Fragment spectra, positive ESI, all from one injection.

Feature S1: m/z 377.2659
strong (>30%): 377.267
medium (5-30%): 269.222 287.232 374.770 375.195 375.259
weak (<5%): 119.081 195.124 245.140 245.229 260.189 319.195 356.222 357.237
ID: Unknown. tR 9.1 min.

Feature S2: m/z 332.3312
strong (>30%): 332.331 [precursor]
medium (5-30%): 91.054 [C7H7+] 240.268 [C16H34N+ loss of C7H8]
weak (<5%): 157.894 241.273 294.277 312.289 313.283 313.311
ID: [M]+ of C23H42N: Benzyl-dimethyl-tetradecylammonium, CCCCCCCCCCCCCC[N+](C)(C)Cc1ccccc1, or an isomer much like it. Class: Benzene and substituted derivatives. Confidence 0.96. tR 8.2 min.
Structure candidates for C23H42N [M]+, most likely first: Benzyl-dimethyl-tetradecylammonium, CCCCCCCCCCCCCC[N+](C)(C)Cc1ccccc1, p=0.96; something else, p=0.04

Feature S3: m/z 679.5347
strong (>30%): 536.502 [C34H66NO3+ loss of C2H10NO4P] 538.518 [C34H68NO3+ loss of C2H8NO4P] 539.519 679.544 [precursor]
medium (5-30%): 266.288 294.279 [C19H36NO+] 326.306 [C20H40NO2+] 520.506 [C34H66NO2+ loss of C2H10NO5P] 537.505 540.517 663.441 677.523
weak (<5%): 253.216 313.292 [C23H37+]
ID: [M+H]+ of PE-Cer 34:0;O3, C36H75N2O7P. Confidence 0.94. tR 11.5 min.

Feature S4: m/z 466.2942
strong (>30%): 325.273 [C20H37O3+ loss of C2H8NO4P] 466.297 [precursor]
medium (5-30%): 104.104 184.073 [C5H15NO4P+] 219.217 299.255 [C18H35O3+ loss of C4H10NO4P] 325.230 326.273 334.350 363.700 430.322 448.284 [C22H43NO6P+ loss of H2O] 449.287 464.306
ID: Composition C22H45NO7P+; not identified further. Class: Glycerophospholipids. Confidence 0.94. tR 7.3 min.

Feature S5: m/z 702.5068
strong (>30%): 561.488 [C36H65O4+ loss of C2H8NO4P] 562.489 702.506 [precursor]
medium (5-30%): 123.118 [C9H15+] 264.269 [C18H34N+] 268.263 [C17H34NO+] 306.275 520.512 [C34H66NO2+ loss of C4H7O6P] 563.493 682.548
weak (<5%): 95.086 184.070 299.251 682.601
ID: phosphatidylethanolamine; PE 33:2; C38H72NO8P; [M+H]+. Only the total of carbons and double bonds is known. tR 12.6 min.

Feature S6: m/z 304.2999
strong (>30%): 304.301 [precursor]
medium (5-30%): 91.055 [C7H7+] 212.237 [C14H30N+ loss of C7H8]
weak (<5%): 92.056 138.006 145.100 213.243 227.800 254.285 [C17H36N+ loss of C4H2] 281.908 283.739 284.290 291.165 302.306
ID: [M]+ of C21H38N: Benzododecinium, CCCCCCCCCCCC[N+](C)(C)Cc1ccccc1, or an isomer much like it. Class: Benzene and substituted derivatives. Confidence 0.94. tR 7.2 min.
Structure candidates for C21H38N [M]+, most likely first: Benzododecinium, CCCCCCCCCCCC[N+](C)(C)Cc1ccccc1, p=0.94; something else, p=0.06

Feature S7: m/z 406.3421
strong (>30%): 333.324 [C22H41N2+ loss of C2H3NO2] 406.344 [precursor]
medium (5-30%): 334.327 360.336 [C23H42N3+ loss of CH2O2] 362.354 [C23H44N3+ loss of CO2]
weak (<5%): 109.103 197.954 280.158 315.234 317.175 318.186 335.328 361.335 371.305 [C24H39N2O+ loss of H2O + NH3]
ID: Ion C24H44N3O2+, likely [M+H]+ of C24H43N3O2; structure open. Confidence 0.92. tR 7.0 min.

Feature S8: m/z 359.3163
strong (>30%): 267.268 [C18H35O+ loss of C3H8O3] 341.303 [C21H41O3+ loss of H2O]
medium (5-30%): 85.101 [C6H13+] 86.103 97.098 109.103 [C8H13+] 111.116 [C8H15+] 123.117 [C9H15+] 125.132 [C9H17+] 137.131 [C10H17+] 267.098 268.272 285.279 [C18H37O2+ loss of C3H6O2] 342.308
ID: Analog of Ceratodictyol (CCCCCCCCCCC(O)C=CCCCOCC(O)CO); mass difference +28.0313, +C2H4. That gives C21H42O4 ([M+H]+). The link is tentative. tR 10.6 min.

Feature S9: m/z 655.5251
strong (>30%): 145.061 [C5H9N2O3+] 251.239 [C17H31O+] 280.265 [C18H34NO+] 308.260 [C19H34NO2+] 395.290 [C22H39N2O4+] 637.512 [C37H69N2O6+ loss of H2O] 655.524 [precursor]
medium (5-30%): 233.227 [C17H29+] 309.258 [C23H33+] 326.266 [C19H36NO3+] 413.301 [C22H41N2O5+] 431.312 [C22H43N2O6+] 550.484 [C34H64NO4+ loss of C3H7NO3] 638.518
ID: Ion C37H71N2O7+, likely [M+H]+ of C37H70N2O7; structure open. Class: Carboxylic acids and derivatives. Confidence 0.96. tR 13.1 min.
Structure candidates for C37H70N2O7 [M+H]+, most likely first: CC(C)CCCCCCCCCCCC(=O)OC(CCCCCCCCCCCC(C)C)CC(=O)NCC(=O)NC(CO)C(=O)O, p=0.49; NAGlySer 15:0/17:0, CCCCCCCCCCCCCCC(=O)OC(CCCCCCCC)CCCCCCCC(=O)NCC(=O)NC(CO)C(=O)O, p=0.05; something else, p=0.46

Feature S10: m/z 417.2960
strong (>30%): 106.049 [C3H8NO3+] 145.060 [C5H9N2O3+] 312.254 [C18H34NO3+ loss of C3H7NO3] 399.287 [C21H39N2O5+ loss of H2O]
medium (5-30%): 116.036 [C4H6NO3+] 163.070 [C5H11N2O4+] 237.223 [C16H29O+ loss of C5H12N2O5] 266.252 284.257 [C17H34NO2+ loss of C4H7NO4] 294.241 [C18H32NO2+ loss of C3H9NO4] 313.255 381.286 400.286 417.294 [precursor]
ID: Ion C21H41N2O6+, likely [M+H]+ of C21H40N2O6; structure open. Class: Carboxylic acids and derivatives. Confidence 0.97. tR 7.2 min.
Structure candidates for C21H40N2O6 [M+H]+, most likely first: CCCCCCCCCCCCCC(O)CC(=O)NCC(=O)NC(CO)C(=O)O (in silico), p=0.20; CC(C)CCCCCCCCCCC(O)CC(=O)NCC(=O)NC(CO)C(=O)O (in silico), p=0.04; something else, p=0.76

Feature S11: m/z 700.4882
strong (>30%): 559.471 [C36H63O4+ loss of C2H8NO4P] 560.480 [C32H67NO4P+ loss of C6H4O4]
medium (5-30%): 261.218 304.264 [C20H34NO+] 411.927 450.113 494.569 560.354 562.537 661.437 697.499 698.453 698.530
weak (<5%): 561.478
ID: phosphatidylethanolamine; PE 33:3; C38H70NO8P; [M+H]+. tR 12.0 min.

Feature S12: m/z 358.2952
strong (>30%): 262.252 [C18H32N+ loss of C2H8O4] 280.263 [C18H34NO+ loss of C2H6O3] 340.285 [C20H38NO3+ loss of H2O] 341.289 358.295 [precursor]
medium (5-30%): 79.056 102.055 [C4H8NO2+] 264.239 265.246 281.244 281.272 298.278 322.278 340.237
ID: Composition C20H40NO4+; not identified further. Confidence 1.00. tR 7.3 min.

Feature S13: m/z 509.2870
strong (>30%): 509.288 [precursor]
medium (5-30%): 142.027 147.117 [C11H15+] 161.133 [C12H17+] 178.164 188.047 313.198 331.210 365.326 369.353 370.357 506.965
weak (<5%): 287.235 387.247 [C22H36NaO4+ loss of C7H6O2]
ID: Composition C29H42NaO6+; not identified further. Another ion of the same compound would help confirm this. Confidence 0.91. tR 9.6 min.

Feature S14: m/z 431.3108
strong (>30%): 106.049 [C3H8NO3+] 326.269 [C19H36NO3+ loss of C3H7NO3] 413.301 [C22H41N2O5+ loss of H2O]
medium (5-30%): 85.098 97.103 145.062 [C5H9N2O3+] 163.070 [C5H11N2O4+] 233.224 251.236 [C17H31O+ loss of C5H12N2O5] 280.263 [C18H34NO+ loss of C4H9NO5] 327.273 414.304 431.312 [precursor]
weak (<5%): 190.134
ID: Ion C22H43N2O6+, likely [M+H]+ of C22H42N2O6; structure open. Class: Carboxylic acids and derivatives. Confidence 0.95. tR 7.5 min.
Structure candidates for C22H42N2O6 [M+H]+, most likely first: N-3-hydroxy-13-methyl-hexadecanoyl glycyl-serine, CC(C)CCCCCCCCCCCC(O)CC(=O)NCC(=O)NC(CO)C(=O)O, p=0.46; CCCCCCCCCCCCCCC(O)CC(=O)NCC(=O)NC(CO)C(=O)O (in silico), p=0.04; something else, p=0.50

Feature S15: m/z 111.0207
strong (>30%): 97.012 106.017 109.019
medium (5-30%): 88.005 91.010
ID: Unknown. tR 12.6 min.

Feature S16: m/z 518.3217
strong (>30%): 104.108 [C5H14NO+] 184.072 459.247 [C21H41NaO7P+ loss of C3H9N] 518.321 [precursor]
medium (5-30%): 86.097 [C5H12N+] 105.110 125.003 146.982 [C2H5NaO4P+] 195.001 213.015 313.273 [C19H37O3+] 460.255 479.319 515.315
ID: Composition C24H50NNaO7P+; not identified further. Class: Glycerophospholipids. Confidence 1.00. tR 7.5 min.

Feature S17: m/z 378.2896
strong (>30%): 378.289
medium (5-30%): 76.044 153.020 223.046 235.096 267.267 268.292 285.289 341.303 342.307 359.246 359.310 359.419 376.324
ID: No annotation. tR 10.6 min.

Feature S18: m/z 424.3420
strong (>30%): 85.027 [C4H5O2+] 424.343 [precursor]
medium (5-30%): 144.106
weak (<5%): 136.938 155.072 [C8H11O3+] 161.150 179.180 [C13H23+] 179.977 191.176 205.154 272.144 331.218 365.262 371.656
ID: Composition C25H46NO4+; not identified further. Class: Fatty Acyls. Confidence 0.97. tR 7.6 min.

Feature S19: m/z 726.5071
strong (>30%): 585.490 [C38H65O4+ loss of C2H8NO4P] 685.443 686.439 726.504 [precursor]
medium (5-30%): 81.070 [C6H9+] 90.054 [C3H8NO2+] 173.133 [C13H17+] 183.786 198.092 [C13H12NO+] 206.137 [C9H20NO4+] 299.264 586.490 587.498 723.458
ID: Fragments are those of a phosphatidylethanolamine. Mass fits PE 35:4, C40H72NO8P, as [M+H]+. tR 12.4 min.

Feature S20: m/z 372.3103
strong (>30%): 85.028 [C4H5O2+] 372.311 [precursor]
medium (5-30%): 313.241 [C18H33O4+ loss of C3H9N]
weak (<5%): 111.076 127.153 132.063 136.930 144.098 149.121 211.204 [C14H27O+ loss of C7H15NO3] 315.029 323.314 355.310 370.241
ID: Composition C21H42NO4+; not identified further. Class: Fatty Acyls. Confidence 0.97. tR 7.0 min.

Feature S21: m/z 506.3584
strong (>30%): 184.073 [C5H15NO4P+] 506.360 [precursor]
medium (5-30%): 86.098 [C5H12N+] 104.105 [C5H14NO+] 105.110 125.000 [C2H6O4P+] 166.063 [C5H13NO3P+] 334.311 [C22H40NO+ loss of C4H13O5P] 365.309 [C23H41O3+ loss of C3H12NO3P] 366.306 367.274
weak (<5%): 98.982 205.145 258.152
ID: Ion C26H53NO6P+, likely [M+H]+ of C26H52NO6P; structure open. Class: Glycerophospholipids. Confidence 0.97. tR 8.0 min.

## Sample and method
Organism or sample type: Mus musculus
Acquired on: maXis
Method: reverse phase C18, ESI positive, maXis Impact HD
Material: feces
Treatment: normal chow diet
Time: 6 months
Health: NASH, HCC
Extract: ethanol-water (9:1)
Antibiotics: none
Strain: C57Bl/6
Dataset: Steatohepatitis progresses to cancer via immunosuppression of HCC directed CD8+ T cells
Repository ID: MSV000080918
